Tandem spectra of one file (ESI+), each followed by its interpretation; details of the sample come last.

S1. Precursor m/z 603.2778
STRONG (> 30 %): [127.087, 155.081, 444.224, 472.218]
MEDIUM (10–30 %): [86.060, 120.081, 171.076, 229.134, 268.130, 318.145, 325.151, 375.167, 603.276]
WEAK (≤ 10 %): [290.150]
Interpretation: C28H39N6O9+; most likely C28H38N6O9 as [M+H]+. No structure assigned. Eluted at 184 s.
Structure candidates for C28H38N6O9 [M+H]+, most likely first: 17% NCC(=O)N1CCCC1C(=O)N1CC(O)CC1C(=O)NCC(=O)NC(Cc1ccccc1)C(=O)N1CC(O)CC1C(=O)O (in silico); 3% NCC(=O)N1CCCC1C(=O)NC(Cc1ccc(O)cc1)C(=O)NCC(=O)N1CCCC1C(=O)N1CC(O)CC1C(=O)O; 80% other
Assigned peaks: 86.060 = C4H8NO+; 120.081 = C8H10N+; 127.087 = C6H11N2O+; 155.081 = C7H11N2O2+; 171.076 = C7H11N2O3+; 229.134 = C14H17N2O+; 268.130 = C12H18N3O4+; 290.150 = C15H20N3O3+; 318.145 = C16H20N3O4+; 375.167 = C18H23N4O5+; 472.218 = C23H30N5O6+; 603.276 = precursor

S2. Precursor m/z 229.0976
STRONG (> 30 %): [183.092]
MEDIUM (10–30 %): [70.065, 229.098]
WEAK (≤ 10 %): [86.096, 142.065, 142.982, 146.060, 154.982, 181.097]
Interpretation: Tentative composition C13H13N2O2+. Eluted at 197 s.
Structure candidates for C13H12N2O2 [M+H]+, most likely first: 32% CC1=NC(C(=O)O)Cc2c1[nH]c1ccccc21; 68% other
Assigned peaks: 70.065 = C4H8N+; 142.065 = C10H8N+ (loss of C3H5NO2); 146.060 = C9H8NO+ (loss of C4H5NO); 183.092 = C12H11N2+ (loss of CH2O2); 229.098 = precursor

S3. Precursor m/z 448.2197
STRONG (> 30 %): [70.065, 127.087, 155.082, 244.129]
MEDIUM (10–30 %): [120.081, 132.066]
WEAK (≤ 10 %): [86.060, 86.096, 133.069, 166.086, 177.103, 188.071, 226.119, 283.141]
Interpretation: C21H30N5O6+; most likely C21H29N5O6 as [M+H]+. No structure assigned. Likely class: Polypeptides. Eluted at 199 s.
Structure candidates for C21H29N5O6 [M+H]+, most likely first: 22% CC(NC(=O)C1CCCN1C(=O)CN)C(=O)NCC(=O)NC(Cc1ccccc1)C(=O)O (in silico); 78% other
Assigned peaks: 70.065 = C4H8N+; 86.060 = C4H8NO+; 86.096 = C5H12N+; 120.081 = C8H10N+; 127.087 = C6H11N2O+; 132.066 = C5H10NO3+; 155.082 = C7H11N2O2+; 177.103 = C10H13N2O+; 188.071 = C11H10NO2+; 226.119 = C10H16N3O3+; 244.129 = C10H18N3O4+

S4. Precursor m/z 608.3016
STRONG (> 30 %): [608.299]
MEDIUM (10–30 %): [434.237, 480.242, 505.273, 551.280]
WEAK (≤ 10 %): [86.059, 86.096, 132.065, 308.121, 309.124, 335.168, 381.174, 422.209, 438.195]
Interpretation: C25H43N7NaO9+; most likely C25H43N7O9 as [M+Na]+. No structure assigned. This ion alone may not settle the call. Eluted at 185 s.
Assigned peaks: 86.059 = C4H8NO+; 86.096 = C5H12N+; 132.065 = C5H10NO3+; 505.273 = C22H38N6NaO6+; 551.280 = C23H40N6NaO8+ (loss of C2H3NO); 608.299 = precursor

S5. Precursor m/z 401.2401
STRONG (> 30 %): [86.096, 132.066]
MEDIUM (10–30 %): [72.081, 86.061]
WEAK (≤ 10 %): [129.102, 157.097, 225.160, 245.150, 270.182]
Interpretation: C18H33N4O6+; most likely C18H32N4O6 as [M+H]+. No structure assigned. Eluted at 179 s.
Assigned peaks: 72.081 = C4H10N+; 86.061 = C4H8NO+; 86.096 = C5H12N+; 132.066 = C5H10NO3+; 157.097 = C7H13N2O2+; 225.160 = C12H21N2O2+; 245.150 = C11H21N2O4+; 270.182 = C13H24N3O3+

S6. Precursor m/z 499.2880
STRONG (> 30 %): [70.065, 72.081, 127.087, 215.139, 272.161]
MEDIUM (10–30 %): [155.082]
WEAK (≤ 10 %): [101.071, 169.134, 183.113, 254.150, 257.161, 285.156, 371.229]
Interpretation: C22H39N6O7+; most likely C22H38N6O7 as [M+H]+. No structure assigned. Likely class: Polypeptides. Eluted at 184 s.
Assigned peaks: 70.065 = C4H8N+; 72.081 = C4H10N+; 127.087 = C6H11N2O+; 155.082 = C7H11N2O2+; 169.134 = C9H17N2O+; 215.139 = C10H19N2O3+; 272.161 = C12H22N3O4+; 285.156 = C12H21N4O4+; 371.229 = C17H31N4O5+

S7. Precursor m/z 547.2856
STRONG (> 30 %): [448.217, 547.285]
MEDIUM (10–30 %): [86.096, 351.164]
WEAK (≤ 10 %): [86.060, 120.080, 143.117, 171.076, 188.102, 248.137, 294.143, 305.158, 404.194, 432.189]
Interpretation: C24H40N6NaO7+; most likely C24H40N6O7 as [M+Na]+. No structure assigned. Eluted at 193 s.
Assigned peaks: 86.060 = C4H8NO+; 86.096 = C5H12N+; 120.080 = C8H10N+; 143.117 = C7H15N2O+; 171.076 = C7H11N2O3+; 188.102 = C7H14N3O3+; 248.137 = C11H19N3NaO2+; 294.143 = C12H21N3NaO4+; 351.164 = C14H24N4NaO5+; 448.217 = C19H31N5NaO6+ (loss of C5H9NO); 547.285 = precursor

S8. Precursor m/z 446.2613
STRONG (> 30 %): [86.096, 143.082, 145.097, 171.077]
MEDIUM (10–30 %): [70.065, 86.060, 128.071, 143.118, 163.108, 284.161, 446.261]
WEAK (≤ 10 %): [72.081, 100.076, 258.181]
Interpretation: C19H36N5O7+; most likely C19H35N5O7 as [M+H]+. No structure assigned. Eluted at 178 s.
Assigned peaks: 70.065 = C4H8N+; 72.081 = C4H10N+; 86.060 = C4H8NO+; 86.096 = C5H12N+; 100.076 = C5H10NO+; 128.071 = C6H10NO2+; 143.082 = C6H11N2O2+; 143.118 = C7H15N2O+; 145.097 = C6H13N2O2+; 163.108 = C6H15N2O3+; 171.077 = C7H11N2O3+; 258.181 = C12H24N3O3+; 284.161 = C13H22N3O4+; 446.261 = precursor

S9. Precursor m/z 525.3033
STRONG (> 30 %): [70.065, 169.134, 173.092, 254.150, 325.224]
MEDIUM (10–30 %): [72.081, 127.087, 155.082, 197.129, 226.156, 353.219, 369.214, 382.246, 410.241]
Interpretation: C24H41N6O7+; most likely C24H40N6O7 as [M+H]+. No structure assigned. Eluted at 181 s.
Assigned peaks: 70.065 = C4H8N+; 72.081 = C4H10N+; 127.087 = C6H11N2O+; 155.082 = C7H11N2O2+; 169.134 = C9H17N2O+; 173.092 = C7H13N2O3+; 197.129 = C10H17N2O2+; 226.156 = C11H20N3O2+; 254.150 = C12H20N3O3+; 325.224 = C16H29N4O3+; 353.219 = C17H29N4O4+; 369.214 = C17H29N4O5+; 382.246 = C18H32N5O4+; 410.241 = C19H32N5O5+

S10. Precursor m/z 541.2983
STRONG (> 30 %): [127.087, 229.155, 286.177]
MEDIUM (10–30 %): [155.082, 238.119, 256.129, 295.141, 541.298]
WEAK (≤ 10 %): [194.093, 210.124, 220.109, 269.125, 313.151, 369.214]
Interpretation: C24H41N6O8+; most likely C24H40N6O8 as [M+H]+. No structure assigned. Likely class: Polypeptides. Eluted at 191 s.
Assigned peaks: 127.087 = C6H11N2O+; 155.082 = C7H11N2O2+; 194.093 = C9H12N3O2+; 210.124 = C10H16N3O2+; 220.109 = C11H14N3O2+; 229.155 = C11H21N2O3+; 238.119 = C11H16N3O3+; 256.129 = C11H18N3O4+; 269.125 = C11H17N4O4+; 286.177 = C13H24N3O4+; 295.141 = C13H19N4O4+; 313.151 = C13H21N4O5+; 369.214 = C17H29N4O5+; 541.298 = precursor

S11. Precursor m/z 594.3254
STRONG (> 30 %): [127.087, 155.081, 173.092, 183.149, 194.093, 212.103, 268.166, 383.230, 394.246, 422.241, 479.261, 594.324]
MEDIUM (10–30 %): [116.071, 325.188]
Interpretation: C27H44N7O8+; most likely C27H43N7O8 as [M+H]+. No structure assigned. Eluted at 196 s.
Assigned peaks: 116.071 = C5H10NO2+; 127.087 = C6H11N2O+; 155.081 = C7H11N2O2+; 173.092 = C7H13N2O3+; 183.149 = C10H19N2O+; 194.093 = C9H12N3O2+; 212.103 = C9H14N3O3+; 268.166 = C13H22N3O3+; 325.188 = C15H25N4O4+; 383.230 = C18H31N4O5+; 394.246 = C19H32N5O4+; 422.241 = C20H32N5O5+; 479.261 = C22H35N6O6+; 594.324 = precursor

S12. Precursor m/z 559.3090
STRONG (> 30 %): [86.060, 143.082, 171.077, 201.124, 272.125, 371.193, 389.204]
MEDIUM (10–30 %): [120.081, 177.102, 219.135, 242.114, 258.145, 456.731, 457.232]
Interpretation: C24H43N6O9+; most likely C24H42N6O9 as [M+H]+. No structure assigned. Likely class: Carboxylic acids and derivatives. Eluted at 183 s.
Assigned peaks: 86.060 = C4H8NO+; 120.081 = C8H10N+; 143.082 = C6H11N2O2+; 171.077 = C7H11N2O3+; 177.102 = C10H13N2O+; 201.124 = C9H17N2O3+; 242.114 = C10H16N3O4+; 258.145 = C11H20N3O4+; 272.125 = C11H18N3O5+; 371.193 = C16H27N4O6+; 389.204 = C16H29N4O7+

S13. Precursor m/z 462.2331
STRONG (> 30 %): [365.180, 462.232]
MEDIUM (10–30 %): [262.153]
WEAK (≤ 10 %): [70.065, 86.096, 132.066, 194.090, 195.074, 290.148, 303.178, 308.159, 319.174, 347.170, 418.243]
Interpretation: C20H33N5NaO6+; most likely C20H33N5O6 as [M+Na]+. No structure assigned. Likely class: Polypeptides. Eluted at 176 s.
Structure candidates for C20H33N5O6 [M+Na]+, most likely first: 13% CC(C)CC(NC(=O)C1CCCN1C(=O)CN)C(=O)NCC(=O)N1CCCC1C(=O)O; 3% CCC(C)C(NC(=O)C1CCCN1C(=O)CN)C(=O)NCC(=O)N1CCCC1C(=O)O; 84% other
Assigned peaks: 70.065 = C4H8N+; 86.096 = C5H12N+; 132.066 = C5H10NO3+; 195.074 = C7H12N2NaO3+; 262.153 = C12H21N3NaO2+; 290.148 = C13H21N3NaO3+; 308.159 = C13H23N3NaO4+; 319.174 = C14H24N4NaO3+; 347.170 = C15H24N4NaO4+; 365.180 = C15H26N4NaO5+ (loss of C5H7NO); 462.232 = precursor

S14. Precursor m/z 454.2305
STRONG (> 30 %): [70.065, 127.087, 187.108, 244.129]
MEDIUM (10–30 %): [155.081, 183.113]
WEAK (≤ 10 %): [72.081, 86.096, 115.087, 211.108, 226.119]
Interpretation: The ion is C20H32N5O7+. Likely class: Polypeptides. Eluted at 176 s.
Assigned peaks: 70.065 = C4H8N+; 72.081 = C4H10N+; 86.096 = C5H12N+; 127.087 = C6H11N2O+; 155.081 = C7H11N2O2+; 183.113 = C9H15N2O2+; 187.108 = C8H15N2O3+; 211.108 = C10H15N2O3+; 244.129 = C10H18N3O4+

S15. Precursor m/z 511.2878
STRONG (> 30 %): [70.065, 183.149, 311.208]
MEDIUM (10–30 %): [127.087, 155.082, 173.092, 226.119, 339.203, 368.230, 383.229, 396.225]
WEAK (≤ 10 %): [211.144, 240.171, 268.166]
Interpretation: C23H39N6O7+; most likely C23H38N6O7 as [M+H]+. No structure assigned. Likely class: Polypeptides. Eluted at 182 s.
Assigned peaks: 70.065 = C4H8N+; 127.087 = C6H11N2O+; 155.082 = C7H11N2O2+; 173.092 = C7H13N2O3+; 183.149 = C10H19N2O+; 211.144 = C11H19N2O2+; 226.119 = C10H16N3O3+; 240.171 = C12H22N3O2+; 268.166 = C13H22N3O3+; 311.208 = C15H27N4O3+; 339.203 = C16H27N4O4+; 368.230 = C17H30N5O4+; 383.229 = C18H31N4O5+; 396.225 = C18H30N5O5+

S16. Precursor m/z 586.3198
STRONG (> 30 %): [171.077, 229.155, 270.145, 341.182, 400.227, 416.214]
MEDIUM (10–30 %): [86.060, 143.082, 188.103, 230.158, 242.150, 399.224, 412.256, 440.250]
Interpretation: C25H44N7O9+; most likely C25H43N7O9 as [M+H]+. No structure assigned. Eluted at 185 s.
Assigned peaks: 86.060 = C4H8NO+; 143.082 = C6H11N2O2+; 171.077 = C7H11N2O3+; 188.103 = C7H14N3O3+; 229.155 = C11H21N2O3+; 242.150 = C11H20N3O3+; 399.224 = C18H31N4O6+; 412.256 = C19H34N5O5+; 416.214 = C17H30N5O7+; 440.250 = C20H34N5O6+

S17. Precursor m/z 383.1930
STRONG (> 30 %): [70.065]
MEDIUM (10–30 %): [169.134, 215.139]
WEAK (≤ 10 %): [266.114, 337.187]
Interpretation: C17H27N4O6+; most likely C17H26N4O6 as [M+H]+. No structure assigned. Eluted at 173 s.
Structure candidates for C17H26N4O6 [M+H]+, most likely first: 20% CC(C)C(NC(=O)C1CCCN1C(=O)CNC(=O)C1CCC(=O)N1)C(=O)O (in silico); 80% other
Assigned peaks: 70.065 = C4H8N+; 169.134 = C9H17N2O+; 215.139 = C10H19N2O3+

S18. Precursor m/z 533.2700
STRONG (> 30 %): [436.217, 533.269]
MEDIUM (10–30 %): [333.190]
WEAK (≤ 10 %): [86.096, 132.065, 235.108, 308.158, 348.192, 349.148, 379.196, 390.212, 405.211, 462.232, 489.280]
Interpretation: C23H38N6NaO7+; most likely C23H38N6O7 as [M+Na]+. No structure assigned. Likely class: Polypeptides. Eluted at 183 s.
Assigned peaks: 86.096 = C5H12N+; 132.065 = C5H10NO3+; 235.108 = C12H15N2O3+; 308.158 = C13H23N3NaO4+; 349.148 = C14H22N4NaO5+; 390.212 = C17H29N5NaO4+; 405.211 = C18H30N4NaO5+; 436.217 = C18H31N5NaO6+ (loss of C5H7NO); 462.232 = C20H33N5NaO6+ (loss of C3H5NO); 489.280 = C22H38N6NaO5+ (loss of CO2); 533.269 = precursor

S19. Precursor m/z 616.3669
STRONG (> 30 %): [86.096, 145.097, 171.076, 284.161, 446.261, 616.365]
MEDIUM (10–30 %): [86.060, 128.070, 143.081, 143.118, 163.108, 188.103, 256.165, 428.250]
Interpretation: C27H50N7O9+; most likely C27H49N7O9 as [M+H]+. No structure assigned. Eluted at 177 s.
Assigned peaks: 86.060 = C4H8NO+; 86.096 = C5H12N+; 128.070 = C6H10NO2+; 143.081 = C6H11N2O2+; 143.118 = C7H15N2O+; 145.097 = C6H13N2O2+; 163.108 = C6H15N2O3+; 171.076 = C7H11N2O3+; 188.103 = C7H14N3O3+; 256.165 = C12H22N3O3+; 428.250 = C19H34N5O6+; 446.261 = C19H36N5O7+; 616.365 = precursor

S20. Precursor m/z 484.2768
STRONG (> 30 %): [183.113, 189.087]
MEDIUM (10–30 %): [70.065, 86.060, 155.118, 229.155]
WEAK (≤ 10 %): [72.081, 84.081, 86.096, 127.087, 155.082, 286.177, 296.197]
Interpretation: C22H38N5O7+; most likely C22H37N5O7 as [M+H]+. No structure assigned. Eluted at 198 s.
Assigned peaks: 70.065 = C4H8N+; 72.081 = C4H10N+; 84.081 = C5H10N+; 86.060 = C4H8NO+; 86.096 = C5H12N+; 127.087 = C6H11N2O+; 155.118 = C8H15N2O+; 183.113 = C9H15N2O2+; 189.087 = C7H13N2O4+; 229.155 = C11H21N2O3+; 286.177 = C13H24N3O4+

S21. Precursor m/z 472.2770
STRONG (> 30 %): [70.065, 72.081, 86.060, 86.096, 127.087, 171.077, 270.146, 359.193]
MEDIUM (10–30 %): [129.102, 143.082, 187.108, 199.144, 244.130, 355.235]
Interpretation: C21H38N5O7+; most likely C21H37N5O7 as [M+H]+. No structure assigned. Likely class: Carboxylic acids and derivatives. Eluted at 172 s.
Assigned peaks: 70.065 = C4H8N+; 72.081 = C4H10N+; 86.060 = C4H8NO+; 86.096 = C5H12N+; 127.087 = C6H11N2O+; 129.102 = C6H13N2O+; 143.082 = C6H11N2O2+; 171.077 = C7H11N2O3+; 187.108 = C8H15N2O3+; 199.144 = C10H19N2O2+; 244.130 = C10H18N3O4+; 270.146 = C12H20N3O4+; 355.235 = C17H31N4O4+; 359.193 = C15H27N4O6+

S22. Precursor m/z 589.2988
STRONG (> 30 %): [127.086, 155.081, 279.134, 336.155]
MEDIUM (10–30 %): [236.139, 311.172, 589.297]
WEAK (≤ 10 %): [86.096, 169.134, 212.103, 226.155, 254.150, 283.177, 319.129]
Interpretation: C28H41N6O8+; most likely C28H40N6O8 as [M+H]+. No structure assigned. Eluted at 193 s.
Assigned peaks: 86.096 = C5H12N+; 127.086 = C6H11N2O+; 155.081 = C7H11N2O2+; 169.134 = C9H17N2O+; 212.103 = C9H14N3O3+; 236.139 = C12H18N3O2+; 254.150 = C12H20N3O3+; 279.134 = C14H19N2O4+; 283.177 = C13H23N4O3+; 311.172 = C14H23N4O4+; 336.155 = C16H22N3O5+; 589.297 = precursor

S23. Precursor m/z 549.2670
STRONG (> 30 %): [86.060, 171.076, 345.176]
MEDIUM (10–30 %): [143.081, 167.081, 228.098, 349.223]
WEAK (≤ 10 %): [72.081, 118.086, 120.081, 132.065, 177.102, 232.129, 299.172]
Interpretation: C25H37N6O8+; most likely C25H36N6O8 as [M+H]+. No structure assigned. Likely class: Carboxylic acids and derivatives. Eluted at 201 s.
Structure candidates for C25H36N6O8 [M+H]+, most likely first: 7% CC(C)C(NC(=O)CNC(=O)CNC(=O)C1CC(O)CN1C(=O)C(Cc1ccccc1)NC(=O)CN)C(=O)O (in silico); 3% CC(C)C(NC(=O)C(CC(N)=O)NC(=O)C1CC(O)CN1C(=O)C(Cc1ccccc1)NC(=O)CN)C(=O)O (in silico); 90% other
Assigned peaks: 72.081 = C4H10N+; 86.060 = C4H8NO+; 118.086 = C5H12NO2+; 120.081 = C8H10N+; 132.065 = C5H10NO3+; 143.081 = C6H11N2O2+; 167.081 = C8H11N2O2+; 171.076 = C7H11N2O3+; 177.102 = C10H13N2O+; 228.098 = C9H14N3O4+; 232.129 = C9H18N3O4+; 299.172 = C13H23N4O4+; 345.176 = C14H25N4O6+

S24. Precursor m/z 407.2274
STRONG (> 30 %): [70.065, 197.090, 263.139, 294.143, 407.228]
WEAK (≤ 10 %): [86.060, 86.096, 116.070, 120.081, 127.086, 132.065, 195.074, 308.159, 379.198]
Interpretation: C18H32N4NaO5+; most likely C18H32N4O5 as [M+Na]+. No structure assigned. Likely class: Polypeptides. Eluted at 201 s.
Assigned peaks: 70.065 = C4H8N+; 86.060 = C4H8NO+; 86.096 = C5H12N+; 116.070 = C5H10NO2+; 120.081 = C8H10N+; 127.086 = C6H11N2O+; 132.065 = C5H10NO3+; 195.074 = C7H12N2NaO3+; 197.090 = C7H14N2NaO3+; 263.139 = C14H19N2O3+; 294.143 = C12H21N3NaO4+; 308.159 = C13H23N3NaO4+ (loss of C5H9NO); 407.228 = precursor

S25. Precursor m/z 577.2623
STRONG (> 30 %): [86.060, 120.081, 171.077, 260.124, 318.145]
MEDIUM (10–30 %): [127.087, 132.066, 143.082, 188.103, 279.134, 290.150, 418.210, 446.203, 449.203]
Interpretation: C26H37N6O9+; most likely C26H36N6O9 as [M+H]+. No structure assigned. Eluted at 171 s.
Assigned peaks: 86.060 = C4H8NO+; 120.081 = C8H10N+; 127.087 = C6H11N2O+; 132.066 = C5H10NO3+; 143.082 = C6H11N2O2+; 171.077 = C7H11N2O3+; 188.103 = C7H14N3O3+; 260.124 = C10H18N3O5+; 290.150 = C15H20N3O3+; 318.145 = C16H20N3O4+; 418.210 = C20H28N5O5+; 446.203 = C21H28N5O6+; 449.203 = C21H29N4O7+

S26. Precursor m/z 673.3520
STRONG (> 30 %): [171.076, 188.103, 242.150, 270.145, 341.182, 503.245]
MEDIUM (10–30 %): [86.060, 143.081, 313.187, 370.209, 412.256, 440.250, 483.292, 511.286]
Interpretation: C28H49N8O11+; most likely C28H48N8O11 as [M+H]+. No structure assigned. Eluted at 183 s.
Assigned peaks: 86.060 = C4H8NO+; 143.081 = C6H11N2O2+; 171.076 = C7H11N2O3+; 188.103 = C7H14N3O3+; 242.150 = C11H20N3O3+; 270.145 = C12H20N3O4+; 412.256 = C19H34N5O5+; 503.245 = C20H35N6O9+

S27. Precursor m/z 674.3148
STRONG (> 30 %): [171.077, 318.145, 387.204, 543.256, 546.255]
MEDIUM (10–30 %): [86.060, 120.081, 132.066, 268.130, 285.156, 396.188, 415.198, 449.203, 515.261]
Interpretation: C31H44N7O10+; most likely C31H43N7O10 as [M+H]+. No structure assigned. Likely class: Polypeptides. Eluted at 192 s.
Assigned peaks: 86.060 = C4H8NO+; 120.081 = C8H10N+; 132.066 = C5H10NO3+; 171.077 = C7H11N2O3+; 285.156 = C12H21N4O4+; 387.204 = C20H27N4O4+; 396.188 = C17H26N5O6+; 415.198 = C21H27N4O5+; 449.203 = C21H29N4O7+; 543.256 = C26H35N6O7+; 546.255 = C26H36N5O8+

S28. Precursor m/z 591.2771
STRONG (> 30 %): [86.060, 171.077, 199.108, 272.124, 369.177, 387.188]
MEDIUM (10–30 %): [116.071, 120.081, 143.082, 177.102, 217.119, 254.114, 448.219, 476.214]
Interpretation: C27H39N6O9+; most likely C27H38N6O9 as [M+H]+. No structure assigned. Eluted at 190 s.
Assigned peaks: 86.060 = C4H8NO+; 116.071 = C5H10NO2+; 120.081 = C8H10N+; 143.082 = C6H11N2O2+; 171.077 = C7H11N2O3+; 177.102 = C10H13N2O+; 199.108 = C9H15N2O3+; 217.119 = C9H17N2O4+; 254.114 = C11H16N3O4+; 272.124 = C11H18N3O5+; 369.177 = C16H25N4O6+; 387.188 = C16H27N4O7+; 448.219 = C21H30N5O6+; 476.214 = C22H30N5O7+

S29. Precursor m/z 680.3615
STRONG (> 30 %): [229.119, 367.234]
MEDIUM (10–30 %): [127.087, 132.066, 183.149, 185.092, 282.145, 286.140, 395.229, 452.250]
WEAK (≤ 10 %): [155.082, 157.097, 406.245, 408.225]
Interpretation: C31H50N7O10+; most likely C31H49N7O10 as [M+H]+. No structure assigned. Likely class: Polypeptides. Eluted at 181 s.
Assigned peaks: 127.087 = C6H11N2O+; 132.066 = C5H10NO3+; 155.082 = C7H11N2O2+; 157.097 = C7H13N2O2+; 183.149 = C10H19N2O+; 185.092 = C8H13N2O3+; 229.119 = C10H17N2O4+; 395.229 = C19H31N4O5+; 408.225 = C19H30N5O5+

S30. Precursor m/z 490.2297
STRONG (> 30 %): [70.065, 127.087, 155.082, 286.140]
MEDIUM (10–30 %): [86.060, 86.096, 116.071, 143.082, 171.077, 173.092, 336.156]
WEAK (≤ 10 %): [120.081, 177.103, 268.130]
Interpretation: C23H32N5O7+; most likely C23H31N5O7 as [M+H]+. No structure assigned. Likely class: Polypeptides. Eluted at 188 s.
Structure candidates for C23H31N5O7 [M+H]+, most likely first: 21% NCC(=O)N1CCCC1C(=O)N1CC(O)CC1C(=O)NCC(=O)NC(Cc1ccccc1)C(=O)O (in silico); 79% other
Assigned peaks: 70.065 = C4H8N+; 86.060 = C4H8NO+; 86.096 = C5H12N+; 116.071 = C5H10NO2+; 120.081 = C8H10N+; 127.087 = C6H11N2O+; 143.082 = C6H11N2O2+; 155.082 = C7H11N2O2+; 171.077 = C7H11N2O3+; 173.092 = C7H13N2O3+; 177.103 = C10H13N2O+; 268.130 = C12H18N3O4+; 286.140 = C12H20N3O5+; 336.156 = C16H22N3O5+

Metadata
Sample origin: Burkholderia
Instrument: Orbitrap ID-X
This injection: medium: 2S4G; method: Orbitrap ID-X LC-MS/MS; extract: methanol pellet extraction
Data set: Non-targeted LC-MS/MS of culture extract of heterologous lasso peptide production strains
